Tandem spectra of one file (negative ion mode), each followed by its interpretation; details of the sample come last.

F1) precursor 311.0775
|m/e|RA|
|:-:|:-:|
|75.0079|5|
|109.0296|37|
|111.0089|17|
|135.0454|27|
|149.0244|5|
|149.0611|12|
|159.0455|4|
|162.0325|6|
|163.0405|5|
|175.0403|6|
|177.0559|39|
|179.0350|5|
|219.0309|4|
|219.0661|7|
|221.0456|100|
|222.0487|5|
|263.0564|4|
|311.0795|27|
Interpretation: Ion C14H15O8-, likely [M-H]- of C14H16O8; structure open. Estimated probability 0.98. CE 27.5.
Fragment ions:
109.0296 C6H5O2-
111.0089 C5H3O3-
135.0454 C8H7O2-
149.0244 C8H5O3-
149.0611 C9H9O2-
159.0455 C10H7O2-
163.0405 C9H7O3-
175.0403 C10H7O3-
177.0559 C10H9O3-
179.0350 C9H7O4-
219.0309 C11H7O5- (loss of C3H8O3)
219.0661 C12H11O4- (loss of C2H4O4)
221.0456 C11H9O5- (loss of C3H6O3)
263.0564 C13H11O6- (loss of CH4O2)
311.0795 precursor

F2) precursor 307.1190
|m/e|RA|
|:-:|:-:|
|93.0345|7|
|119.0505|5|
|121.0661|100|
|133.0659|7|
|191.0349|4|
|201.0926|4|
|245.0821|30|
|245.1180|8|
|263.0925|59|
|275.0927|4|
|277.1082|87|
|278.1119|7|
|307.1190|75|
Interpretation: Ion C16H19O6-, likely [M-H]- of C16H20O6; structure open. Estimated probability 0.99. CE 27.5.
Fragment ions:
93.0345 C6H5O-
119.0505 C8H7O-
121.0661 C8H9O-
133.0659 C9H9O-
191.0349 C10H7O4-
201.0926 C13H13O2-
245.0821 C14H13O4- (loss of C2H6O2)
263.0925 C14H15O5- (loss of C2H4O)
275.0927 C15H15O5- (loss of CH4O)
277.1082 C15H17O5- (loss of CH2O)
307.1190 precursor

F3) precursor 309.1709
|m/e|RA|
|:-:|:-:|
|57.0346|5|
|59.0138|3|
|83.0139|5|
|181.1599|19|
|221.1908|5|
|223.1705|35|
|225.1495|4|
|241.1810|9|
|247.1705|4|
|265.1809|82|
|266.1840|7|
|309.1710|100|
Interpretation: Ion C17H25O5-, likely [M-H]- of C17H26O5; structure open. Estimated probability 1.00. CE 27.5.
Fragment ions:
57.0346 C3H5O-
59.0138 C2H3O2-
83.0139 C4H3O2-
181.1599 C12H21O-
221.1908 C15H25O- (loss of C2O4)
223.1705 C14H23O2- (loss of C3H2O3)
225.1495 C13H21O3- (loss of C4H4O2)
247.1705 C16H23O2- (loss of CH2O3)
265.1809 C16H25O3- (loss of CO2)
309.1710 precursor

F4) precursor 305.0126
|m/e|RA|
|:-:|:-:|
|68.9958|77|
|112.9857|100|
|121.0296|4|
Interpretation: Not annotated. CE 27.5.

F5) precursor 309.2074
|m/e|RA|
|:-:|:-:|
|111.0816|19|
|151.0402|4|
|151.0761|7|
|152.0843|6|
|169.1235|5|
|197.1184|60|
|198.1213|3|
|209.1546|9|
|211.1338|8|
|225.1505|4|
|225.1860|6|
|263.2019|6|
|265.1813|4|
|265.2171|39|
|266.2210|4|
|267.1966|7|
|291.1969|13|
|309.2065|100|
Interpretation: Ion formula C18H29O4-; adduct and structure open. Estimated probability 1.00. CE 27.5.
Fragment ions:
111.0816 C7H11O-
151.0402 C8H7O3-
151.0761 C9H11O2-
169.1235 C10H17O2-
197.1184 C11H17O3-
209.1546 C13H21O2-
211.1338 C12H19O3- (loss of C6H10O)
225.1505 C13H21O3- (loss of C5H8O)
225.1860 C14H25O2- (loss of C4H4O2)
263.2019 C17H27O2- (loss of CH2O2)
265.1813 C16H25O3- (loss of C2H4O)
265.2171 C17H29O2- (loss of CO2)
267.1966 C16H27O3- (loss of C2H2O)
291.1969 C18H27O3- (loss of H2O)
309.2065 precursor

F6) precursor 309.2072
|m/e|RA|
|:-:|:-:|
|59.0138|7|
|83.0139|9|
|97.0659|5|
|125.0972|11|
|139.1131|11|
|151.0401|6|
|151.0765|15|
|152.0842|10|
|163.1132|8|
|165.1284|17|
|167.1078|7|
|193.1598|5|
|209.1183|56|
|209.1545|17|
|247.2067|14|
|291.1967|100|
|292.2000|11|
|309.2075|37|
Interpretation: Ion formula C18H29O4-; adduct and structure open. Estimated probability 1.00. CE 27.5.
Fragment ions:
59.0138 C2H3O2-
83.0139 C4H3O2-
97.0659 C6H9O-
125.0972 C8H13O-
139.1131 C9H15O-
151.0401 C8H7O3-
151.0765 C9H11O2-
163.1132 C11H15O-
165.1284 C11H17O-
167.1078 C10H15O2-
193.1598 C13H21O-
209.1183 C12H17O3-
209.1545 C13H21O2-
247.2067 C17H27O- (loss of CH2O3)
291.1967 C18H27O3- (loss of H2O)
309.2075 precursor

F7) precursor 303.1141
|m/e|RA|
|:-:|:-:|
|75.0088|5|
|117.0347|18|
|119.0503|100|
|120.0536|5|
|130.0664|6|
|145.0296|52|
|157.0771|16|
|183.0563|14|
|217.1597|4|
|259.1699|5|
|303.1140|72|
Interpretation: Ion C19H15N2O2-, likely [M-H]- of C19H16N2O2; structure open. Estimated probability 0.99. CE 27.5.
Fragment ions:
117.0347 C8H5O-
119.0503 C8H7O-
130.0664 C9H8N-
145.0296 C9H5O2-
157.0771 C10H9N2-
183.0563 C11H7N2O-
303.1140 precursor
Ranked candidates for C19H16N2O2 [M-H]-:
O=C(C=Cc1ccc(O)cc1)NC=Cc1c[nH]c2ccccc12 (in silico) (0.20)
none of these (0.80)

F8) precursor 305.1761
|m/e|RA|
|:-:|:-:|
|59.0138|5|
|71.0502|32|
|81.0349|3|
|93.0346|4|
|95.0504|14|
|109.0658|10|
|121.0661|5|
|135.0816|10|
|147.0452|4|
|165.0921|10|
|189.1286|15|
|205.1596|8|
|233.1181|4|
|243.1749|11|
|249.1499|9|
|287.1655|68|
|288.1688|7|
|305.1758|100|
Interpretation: Ion C18H25O4-, likely [M-H]- of C18H26O4; structure open. Estimated probability 0.99. CE 27.5.
Fragment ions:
59.0138 C2H3O2-
71.0502 C4H7O-
81.0349 C5H5O-
93.0346 C6H5O-
95.0504 C6H7O-
109.0658 C7H9O-
121.0661 C8H9O-
135.0816 C9H11O-
147.0452 C9H7O2-
165.0921 C10H13O2-
189.1286 C13H17O-
205.1596 C14H21O-
233.1181 C14H17O3- (loss of C4H8O)
249.1499 C15H21O3- (loss of C3H4O)
287.1655 C18H23O3- (loss of H2O)
305.1758 precursor
Ranked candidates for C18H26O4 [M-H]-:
CCC(O)C=CC1C(=O)C=CC1CC=CCCCCC(=O)O (0.09)
CCC(=O)C=CC1=C(CCCCCCCC(=O)O)C(=O)CC1 (in silico) (0.05)
none of these (0.86)

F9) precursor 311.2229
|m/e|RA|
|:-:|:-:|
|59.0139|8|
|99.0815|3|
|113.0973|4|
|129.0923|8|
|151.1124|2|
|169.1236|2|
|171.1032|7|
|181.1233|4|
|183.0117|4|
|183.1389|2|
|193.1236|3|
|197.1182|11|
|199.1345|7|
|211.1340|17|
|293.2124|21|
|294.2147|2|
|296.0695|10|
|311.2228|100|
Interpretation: Ion C18H31O4-, likely [M-H]- of C18H32O4; structure open. Estimated probability 0.97. CE 27.5.
Fragment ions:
59.0139 C2H3O2-
99.0815 C6H11O-
113.0973 C7H13O-
129.0923 C7H13O2-
151.1124 C10H15O-
169.1236 C10H17O2-
171.1032 C9H15O3-
181.1233 C11H17O2-
183.1389 C11H19O2-
193.1236 C12H17O2-
197.1182 C11H17O3-
199.1345 C11H19O3-
211.1340 C12H19O3-
293.2124 C18H29O3- (loss of H2O)
311.2228 precursor
Ranked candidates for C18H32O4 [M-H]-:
CCCCCC1OC1CC1OC1CCCCCCCC(=O)O (0.16)
none of these (0.84)

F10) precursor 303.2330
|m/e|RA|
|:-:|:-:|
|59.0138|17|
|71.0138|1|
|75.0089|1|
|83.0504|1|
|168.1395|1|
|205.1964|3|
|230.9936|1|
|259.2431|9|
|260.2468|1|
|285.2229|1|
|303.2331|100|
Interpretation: Ion C20H31O2-, likely [M-H]- of C20H32O2; structure open. Estimated probability 0.95. CE 27.5.
Fragment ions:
59.0138 C2H3O2-
71.0138 C3H3O2-
83.0504 C5H7O-
205.1964 C15H25- (loss of C5H6O2)
259.2431 C19H31- (loss of CO2)
285.2229 C20H29O- (loss of H2O)
303.2331 precursor

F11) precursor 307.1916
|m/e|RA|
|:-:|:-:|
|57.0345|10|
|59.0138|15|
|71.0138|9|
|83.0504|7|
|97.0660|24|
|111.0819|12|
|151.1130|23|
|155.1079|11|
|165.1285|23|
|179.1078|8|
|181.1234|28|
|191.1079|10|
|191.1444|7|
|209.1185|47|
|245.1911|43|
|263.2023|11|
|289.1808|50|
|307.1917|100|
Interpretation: Ion C18H27O4-, likely [M-H]- of C18H28O4; structure open. Estimated probability 0.99. CE 27.5.
Fragment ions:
57.0345 C3H5O-
59.0138 C2H3O2-
71.0138 C3H3O2-
83.0504 C5H7O-
97.0660 C6H9O-
111.0819 C7H11O-
151.1130 C10H15O-
155.1079 C9H15O2-
165.1285 C11H17O-
179.1078 C11H15O2-
181.1234 C11H17O2-
191.1079 C12H15O2-
191.1444 C13H19O-
209.1185 C12H17O3- (loss of C6H10O)
245.1911 C17H25O- (loss of CH2O3)
263.2023 C17H27O2- (loss of CO2)
289.1808 C18H25O3- (loss of H2O)
307.1917 precursor

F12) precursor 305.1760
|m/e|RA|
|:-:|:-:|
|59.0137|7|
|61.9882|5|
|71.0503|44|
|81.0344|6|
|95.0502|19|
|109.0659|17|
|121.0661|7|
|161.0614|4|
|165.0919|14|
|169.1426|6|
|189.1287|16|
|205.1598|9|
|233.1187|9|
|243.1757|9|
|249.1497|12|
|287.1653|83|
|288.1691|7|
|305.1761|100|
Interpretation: Ion C18H25O4-, likely [M-H]- of C18H26O4; structure open. Estimated probability 0.98. CE 27.5.
Fragment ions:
59.0137 C2H3O2-
71.0503 C4H7O-
81.0344 C5H5O-
95.0502 C6H7O-
109.0659 C7H9O-
121.0661 C8H9O-
161.0614 C10H9O2-
165.0919 C10H13O2-
189.1287 C13H17O-
205.1598 C14H21O-
233.1187 C14H17O3- (loss of C4H8O)
243.1757 C17H23O- (loss of CH2O3)
249.1497 C15H21O3- (loss of C3H4O)
287.1653 C18H23O3- (loss of H2O)
305.1761 precursor
Ranked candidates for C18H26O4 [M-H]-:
CCC(O)C=CC1C(=O)C=CC1CC=CCCCCC(=O)O (0.09)
CCC(=O)C=CC1=C(CCCCCCCC(=O)O)C(=O)CC1 (in silico) (0.05)
none of these (0.86)

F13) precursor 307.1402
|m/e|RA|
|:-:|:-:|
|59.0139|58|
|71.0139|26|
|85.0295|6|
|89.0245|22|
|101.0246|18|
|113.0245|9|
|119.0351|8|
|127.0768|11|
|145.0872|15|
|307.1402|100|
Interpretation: Ion formula C13H23O8-; adduct and structure open. Likely class: Fatty Acyls. Estimated probability 1.00. CE 27.5.
Fragment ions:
59.0139 C2H3O2-
71.0139 C3H3O2-
85.0295 C4H5O2-
89.0245 C3H5O3-
101.0246 C4H5O3-
113.0245 C5H5O3-
119.0351 C4H7O4-
127.0768 C7H11O2-
145.0872 C7H13O3-
307.1402 precursor

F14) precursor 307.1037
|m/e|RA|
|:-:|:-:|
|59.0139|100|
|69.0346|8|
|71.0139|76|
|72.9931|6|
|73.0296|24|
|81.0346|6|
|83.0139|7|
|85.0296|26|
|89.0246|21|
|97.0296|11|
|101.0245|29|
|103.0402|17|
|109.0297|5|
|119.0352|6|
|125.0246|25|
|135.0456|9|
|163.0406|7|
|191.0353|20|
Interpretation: Ion C12H19O9-, likely [M-H]- of C12H20O9; structure open. Estimated probability 0.93. CE 27.5.
Fragment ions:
59.0139 C2H3O2-
69.0346 C4H5O-
71.0139 C3H3O2-
72.9931 C2HO3-
73.0296 C3H5O2-
81.0346 C5H5O-
83.0139 C4H3O2-
85.0296 C4H5O2-
89.0246 C3H5O3-
97.0296 C5H5O2-
101.0245 C4H5O3-
103.0402 C4H7O3-
109.0297 C6H5O2-
119.0352 C4H7O4-
125.0246 C6H5O3-
135.0456 C8H7O2-
163.0406 C9H7O3-
191.0353 C10H7O4-

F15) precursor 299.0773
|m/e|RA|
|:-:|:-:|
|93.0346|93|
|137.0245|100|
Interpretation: Ion C13H15O8-, likely [M-H]- of C13H16O8; structure open. Estimated probability 1.00. CE 27.5.
Fragment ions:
93.0346 C6H5O-
137.0245 C7H5O3-
Ranked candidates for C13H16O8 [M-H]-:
Benzoic acid + 1O, O-Hex, O=C(O)c1ccc(OC2OC(CO)C(O)C(O)C2O)cc1 (0.15)
none of these (0.85)

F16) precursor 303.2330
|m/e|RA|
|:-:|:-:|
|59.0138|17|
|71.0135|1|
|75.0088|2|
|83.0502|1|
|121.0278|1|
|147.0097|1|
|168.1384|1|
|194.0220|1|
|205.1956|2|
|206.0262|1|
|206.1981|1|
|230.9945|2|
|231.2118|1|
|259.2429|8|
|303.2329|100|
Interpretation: Ion C20H31O2-, likely [M-H]- of C20H32O2; structure open. Estimated probability 0.93. CE 27.5.
Fragment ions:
59.0138 C2H3O2-
71.0135 C3H3O2-
83.0502 C5H7O-
231.2118 C17H27- (loss of C3H4O2)
303.2329 precursor

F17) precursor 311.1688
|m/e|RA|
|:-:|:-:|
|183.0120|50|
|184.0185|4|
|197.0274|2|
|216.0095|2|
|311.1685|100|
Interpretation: Ion C17H27O3S-, likely [M-H]- of C17H28O3S; structure open. Estimated probability 0.99. CE 27.5.
Fragment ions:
183.0120 C8H7O3S-
311.1685 precursor
Ranked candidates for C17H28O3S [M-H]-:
4-undecan-3-ylbenzenesulfonic acid, CCCCCCCCC(CC)c1ccc(S(=O)(=O)O)cc1 (0.13)
4-undecan-6-ylbenzenesulfonic acid, CCCCCC(CCCCC)c1ccc(S(=O)(=O)O)cc1 (0.11)
C11-LAS, CCCCCCC(CCCC)c1ccc(S(=O)(=O)O)cc1 (0.07)
4-undecan-2-ylbenzenesulfonic acid, CCCCCCCCCC(C)c1ccc(S(=O)(=O)O)cc1 (0.07)
none of these (0.62)

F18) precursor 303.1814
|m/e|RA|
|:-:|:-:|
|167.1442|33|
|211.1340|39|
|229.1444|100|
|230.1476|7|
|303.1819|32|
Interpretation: Ion formula C15H27O6-; adduct and structure open. Estimated probability 0.99. CE 27.5.
Fragment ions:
167.1442 C11H19O-
211.1340 C12H19O3- (loss of C3H8O3)
229.1444 C12H21O4- (loss of C3H6O2)
303.1819 precursor

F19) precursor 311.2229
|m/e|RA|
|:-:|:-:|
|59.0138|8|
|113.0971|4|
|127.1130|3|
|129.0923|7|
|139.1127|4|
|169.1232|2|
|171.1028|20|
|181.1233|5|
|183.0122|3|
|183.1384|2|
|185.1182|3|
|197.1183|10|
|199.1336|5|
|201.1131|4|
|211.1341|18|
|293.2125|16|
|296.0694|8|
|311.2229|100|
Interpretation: Ion C18H31O4-, likely [M-H]- of C18H32O4; structure open. Estimated probability 0.98. CE 27.5.
Fragment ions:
59.0138 C2H3O2-
113.0971 C7H13O-
127.1130 C8H15O-
129.0923 C7H13O2-
139.1127 C9H15O-
169.1232 C10H17O2-
171.1028 C9H15O3-
181.1233 C11H17O2-
185.1182 C10H17O3-
197.1183 C11H17O3-
199.1336 C11H19O3-
201.1131 C10H17O4-
211.1341 C12H19O3-
293.2125 C18H29O3- (loss of H2O)
311.2229 precursor
Ranked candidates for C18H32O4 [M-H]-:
CCCCCC1OC1CC1OC1CCCCCCCC(=O)O (0.16)
none of these (0.84)

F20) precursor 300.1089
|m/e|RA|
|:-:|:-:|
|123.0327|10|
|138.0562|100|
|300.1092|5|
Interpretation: Ion C13H18NO7-, likely [M-H]- of C13H19NO7; structure open. Estimated probability 0.99. CE 27.5.
Fragment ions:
123.0327 C6H5NO2-•
138.0562 C7H8NO2-
300.1092 precursor
Ranked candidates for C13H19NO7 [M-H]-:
CCC1=C(C)C(=O)N(C2OC(CO)C(O)C(O)C2O)C1=O (0.33)
none of these (0.67)

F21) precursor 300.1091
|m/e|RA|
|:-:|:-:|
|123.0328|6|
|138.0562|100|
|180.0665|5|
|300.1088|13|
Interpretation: Ion formula C13H18NO7-; adduct and structure open. Estimated probability 1.00. CE 27.5.
Fragment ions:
138.0562 C7H8NO2-
180.0665 C9H10NO3-
300.1088 precursor

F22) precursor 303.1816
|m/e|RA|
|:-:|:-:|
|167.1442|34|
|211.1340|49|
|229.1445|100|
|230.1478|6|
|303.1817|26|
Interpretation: Ion formula C15H27O6-; adduct and structure open. Estimated probability 1.00. CE 27.5.
Fragment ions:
167.1442 C11H19O-
211.1340 C12H19O3- (loss of C3H8O3)
229.1445 C12H21O4- (loss of C3H6O2)
303.1817 precursor

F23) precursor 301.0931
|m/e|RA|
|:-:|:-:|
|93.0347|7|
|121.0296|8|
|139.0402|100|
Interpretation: Ion C13H17O8-, likely [M-H]- of C13H18O8; structure open. Estimated probability 0.99. CE 27.5.
Fragment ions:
93.0347 C6H5O-
121.0296 C7H5O2-
139.0402 C7H7O3-
Ranked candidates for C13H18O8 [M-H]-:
Calleryanin, OCc1ccc(OC2OC(CO)C(O)C(O)C2O)c(O)c1 (0.07)
OCc1ccc(O)c(OC2OC(CO)C(O)C(O)C2O)c1 (in silico) (0.03)
none of these (0.90)

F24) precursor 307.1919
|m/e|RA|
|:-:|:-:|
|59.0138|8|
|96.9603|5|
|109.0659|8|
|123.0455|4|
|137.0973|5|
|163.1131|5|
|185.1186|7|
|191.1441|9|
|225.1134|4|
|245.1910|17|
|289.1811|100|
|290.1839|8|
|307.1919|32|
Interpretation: Ion C18H27O4-, likely [M-H]- of C18H28O4; structure open. Estimated probability 0.93. CE 27.5.
Fragment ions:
59.0138 C2H3O2-
109.0659 C7H9O-
123.0455 C7H7O2-
137.0973 C9H13O-
163.1131 C11H15O-
185.1186 C10H17O3-
191.1441 C13H19O-
225.1134 C12H17O4- (loss of C6H10)
245.1910 C17H25O- (loss of CH2O3)
289.1811 C18H25O3- (loss of H2O)
307.1919 precursor
Ranked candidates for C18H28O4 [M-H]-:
8-[2-oxo-5-[(E)-3-oxopent-1-enyl]cyclopentyl]octanoic acid, CCC(=O)C=CC1CCC(=O)C1CCCCCCCC(=O)O (0.21)
none of these (0.79)

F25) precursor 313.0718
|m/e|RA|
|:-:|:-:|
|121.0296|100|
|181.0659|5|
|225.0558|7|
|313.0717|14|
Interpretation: Ion C17H13O6-, likely [M-H]- of C17H14O6; structure open. Estimated probability 0.98. CE 27.5.
Fragment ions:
121.0296 C7H5O2-
181.0659 C13H9O-
225.0558 C14H9O3- (loss of C3H4O3)
313.0717 precursor

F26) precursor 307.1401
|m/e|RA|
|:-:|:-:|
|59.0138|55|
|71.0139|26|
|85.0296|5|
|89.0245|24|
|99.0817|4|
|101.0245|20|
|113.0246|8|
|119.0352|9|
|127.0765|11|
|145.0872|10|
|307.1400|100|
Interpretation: Ion formula C13H23O8-; adduct and structure open. Estimated probability 1.00. CE 27.5.
Fragment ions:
59.0138 C2H3O2-
71.0139 C3H3O2-
85.0296 C4H5O2-
89.0245 C3H5O3-
99.0817 C6H11O-
101.0245 C4H5O3-
113.0246 C5H5O3-
119.0352 C4H7O4-
127.0765 C7H11O2-
145.0872 C7H13O3-
307.1400 precursor

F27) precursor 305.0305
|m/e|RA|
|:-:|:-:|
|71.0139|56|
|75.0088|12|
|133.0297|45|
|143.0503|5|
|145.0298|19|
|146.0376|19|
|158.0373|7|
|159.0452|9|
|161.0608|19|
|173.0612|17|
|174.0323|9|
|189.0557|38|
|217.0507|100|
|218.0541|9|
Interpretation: Ion C14H9O8-, likely [M-H]- of C14H10O8; structure open. Estimated probability 0.99. CE 27.5.
Fragment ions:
71.0139 C3H3O2-
75.0088 C2H3O3-
133.0297 C8H5O2-
143.0503 C10H7O-
145.0298 C9H5O2-
146.0376 C9H6O2-•
159.0452 C10H7O2-
173.0612 C11H9O2-
189.0557 C11H9O3-
217.0507 C12H9O4- (loss of C2O4)
Ranked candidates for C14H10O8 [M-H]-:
O=C(O)CC1OC(=O)c2cc3c(cc21)C(=O)OC3CC(=O)O (0.21)
O=C(O)C(=Cc1cccc(C=C(C(=O)O)C(=O)O)c1)C(=O)O (0.10)
2-[4-[(Z)-1,2-dicarboxyethenyl]phenyl]but-2-enedioic acid, O=C(O)C=C(C(=O)O)c1ccc(C(=CC(=O)O)C(=O)O)cc1 (0.09)
O=C(O)C(=Cc1ccc(C=C(C(=O)O)C(=O)O)cc1)C(=O)O (0.05)
none of these (0.55)

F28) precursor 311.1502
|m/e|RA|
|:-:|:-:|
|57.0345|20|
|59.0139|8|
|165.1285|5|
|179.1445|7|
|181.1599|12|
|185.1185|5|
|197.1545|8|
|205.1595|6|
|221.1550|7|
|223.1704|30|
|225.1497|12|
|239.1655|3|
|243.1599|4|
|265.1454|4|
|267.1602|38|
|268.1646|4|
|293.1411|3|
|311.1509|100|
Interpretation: Ion formula C16H23O6-; adduct and structure open. Estimated probability 1.00. CE 27.5.
Fragment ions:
57.0345 C3H5O-
59.0139 C2H3O2-
165.1285 C11H17O-
179.1445 C12H19O-
181.1599 C12H21O-
185.1185 C10H17O3-
197.1545 C12H21O2-
205.1595 C14H21O-
221.1550 C14H21O2- (loss of C2H2O4)
223.1704 C14H23O2- (loss of C2O4)
225.1497 C13H21O3- (loss of C3H2O3)
239.1655 C14H23O3- (loss of C2O3)
265.1454 C15H21O4- (loss of CH2O2)
267.1602 C15H23O4- (loss of CO2)
293.1411 C16H21O5- (loss of H2O)
311.1509 precursor

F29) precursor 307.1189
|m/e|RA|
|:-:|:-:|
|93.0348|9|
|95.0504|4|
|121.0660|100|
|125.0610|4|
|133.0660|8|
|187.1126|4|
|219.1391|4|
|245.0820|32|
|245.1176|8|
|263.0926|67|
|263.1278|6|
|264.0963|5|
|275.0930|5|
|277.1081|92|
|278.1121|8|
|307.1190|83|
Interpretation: Ion C16H19O6-, likely [M-H]- of C16H20O6; structure open. Estimated probability 0.99. CE 27.5.
Fragment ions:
93.0348 C6H5O-
95.0504 C6H7O-
121.0660 C8H9O-
125.0610 C7H9O2-
133.0660 C9H9O-
187.1126 C13H15O-
219.1391 C14H19O2- (loss of C2O4)
245.0820 C14H13O4- (loss of C2H6O2)
263.0926 C14H15O5- (loss of C2H4O)
275.0930 C15H15O5- (loss of CH4O)
277.1081 C15H17O5- (loss of CH2O)
307.1190 precursor

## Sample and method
Source given for the study: Nephrolepis auriculata
MS platform: Q Exactive
Data set: Reference metabolome of Nephrolepis auriculata, several tissues, redundant spectra removed
